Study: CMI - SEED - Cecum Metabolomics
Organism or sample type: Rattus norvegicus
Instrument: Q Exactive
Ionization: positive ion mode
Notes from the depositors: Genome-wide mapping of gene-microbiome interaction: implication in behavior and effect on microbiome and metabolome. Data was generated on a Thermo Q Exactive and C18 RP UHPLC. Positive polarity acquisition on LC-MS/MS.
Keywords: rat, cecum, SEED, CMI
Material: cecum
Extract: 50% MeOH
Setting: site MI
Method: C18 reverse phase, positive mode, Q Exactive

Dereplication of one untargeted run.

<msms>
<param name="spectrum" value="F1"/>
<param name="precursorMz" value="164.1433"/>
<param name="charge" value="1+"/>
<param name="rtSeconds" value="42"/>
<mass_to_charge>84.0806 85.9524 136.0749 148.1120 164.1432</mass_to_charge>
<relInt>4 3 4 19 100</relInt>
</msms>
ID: The ion is C11H18N+. (p = 0.98).
Fragment ions: 164.1432 precursor; 148.1120 C10H14N+ (loss of CH4); 84.0806 C5H10N+ (loss of C6H8)

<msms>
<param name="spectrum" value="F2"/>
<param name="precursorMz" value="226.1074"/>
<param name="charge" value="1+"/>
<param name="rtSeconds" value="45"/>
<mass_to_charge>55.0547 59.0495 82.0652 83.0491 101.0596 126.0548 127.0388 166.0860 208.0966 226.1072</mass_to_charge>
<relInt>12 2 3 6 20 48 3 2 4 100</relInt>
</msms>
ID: Ion C11H16NO4+, likely [M+H]+ of C11H15NO4; structure open. (p = 0.95).
Fragment ions: 226.1072 precursor; 208.0966 C11H14NO3+ (loss of H2O); 127.0388 C6H7O3+ (loss of C5H9NO); 126.0548 C6H8NO2+; 101.0596 C5H9O2+; 83.0491 C5H7O+; 82.0652 C5H8N+; 55.0547 C4H7+
Ranked candidates for C11H15NO4 [M+H]+: 5-(3-hydroxy-2-methyl-4-oxo-1-pyridinyl)pentanoic acid, Cc1c(O)c(=O)ccn1CCCCC(=O)O 0.17; Cc1cc(O)cc(=O)n1CCCCC(=O)O (in silico) 0.06; not listed 0.77

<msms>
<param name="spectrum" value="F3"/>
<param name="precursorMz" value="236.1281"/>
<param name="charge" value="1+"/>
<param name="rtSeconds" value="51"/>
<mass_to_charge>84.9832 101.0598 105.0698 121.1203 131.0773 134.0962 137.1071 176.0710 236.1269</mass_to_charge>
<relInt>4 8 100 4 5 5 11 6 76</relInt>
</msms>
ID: The ion is C13H18NO3+. (p = 0.99).
Fragment ions: 236.1269 precursor; 176.0710 C10H10NO2+ (loss of C3H8O); 134.0962 C9H12N+; 105.0698 C8H9+; 101.0598 C5H9O2+

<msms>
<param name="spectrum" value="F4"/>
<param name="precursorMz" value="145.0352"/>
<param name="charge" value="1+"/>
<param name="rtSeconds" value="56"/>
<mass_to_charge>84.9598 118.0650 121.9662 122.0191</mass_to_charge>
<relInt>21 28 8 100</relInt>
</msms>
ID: No confident match or formula.

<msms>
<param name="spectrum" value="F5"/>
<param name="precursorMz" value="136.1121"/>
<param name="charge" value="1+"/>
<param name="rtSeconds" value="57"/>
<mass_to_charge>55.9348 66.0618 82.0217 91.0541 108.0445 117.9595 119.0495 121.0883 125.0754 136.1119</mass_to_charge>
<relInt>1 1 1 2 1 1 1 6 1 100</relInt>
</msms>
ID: The ion is C9H14N+. (p = 1.00).
Fragment ions: 136.1119 precursor; 121.0883 C8H11N+•; 91.0541 C7H7+ (loss of C2H7N)

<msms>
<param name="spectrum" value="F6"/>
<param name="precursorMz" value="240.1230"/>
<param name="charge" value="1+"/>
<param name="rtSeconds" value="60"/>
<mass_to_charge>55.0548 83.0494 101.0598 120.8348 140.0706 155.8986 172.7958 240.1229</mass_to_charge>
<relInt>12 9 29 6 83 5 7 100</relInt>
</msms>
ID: The ion is C12H18NO4+. (p = 0.99).
Fragment ions: 240.1229 precursor; 140.0706 C7H10NO2+; 101.0598 C5H9O2+; 83.0494 C5H7O+; 55.0548 C4H7+
Ranked candidates for C12H17NO4 [M+H]+: CCc1c(O)c(=O)ccn1CCCCC(=O)O (in silico) 0.17; not listed 0.83

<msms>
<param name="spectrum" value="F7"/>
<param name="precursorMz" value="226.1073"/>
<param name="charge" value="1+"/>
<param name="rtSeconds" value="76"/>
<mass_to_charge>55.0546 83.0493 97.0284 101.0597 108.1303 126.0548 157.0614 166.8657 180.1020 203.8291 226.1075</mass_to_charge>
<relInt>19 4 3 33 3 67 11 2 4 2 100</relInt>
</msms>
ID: Best ion formula, uncertain: C11H16NO4+. (p = 0.63).
Fragment ions: 226.1075 precursor; 180.1020 C10H14NO2+ (loss of CH2O2); 126.0548 C6H8NO2+; 101.0597 C5H9O2+; 97.0284 C5H5O2+; 83.0493 C5H7O+; 55.0546 C4H7+
Ranked candidates for C11H15NO4 [M+H]+: 5-(3-hydroxy-2-methyl-4-oxo-1-pyridinyl)pentanoic acid, Cc1c(O)c(=O)ccn1CCCCC(=O)O 0.35; not listed 0.65

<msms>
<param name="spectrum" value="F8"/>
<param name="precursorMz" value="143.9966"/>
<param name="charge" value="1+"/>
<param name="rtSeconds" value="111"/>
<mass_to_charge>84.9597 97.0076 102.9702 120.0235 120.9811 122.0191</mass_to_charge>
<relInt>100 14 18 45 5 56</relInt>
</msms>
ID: No confident match or formula.
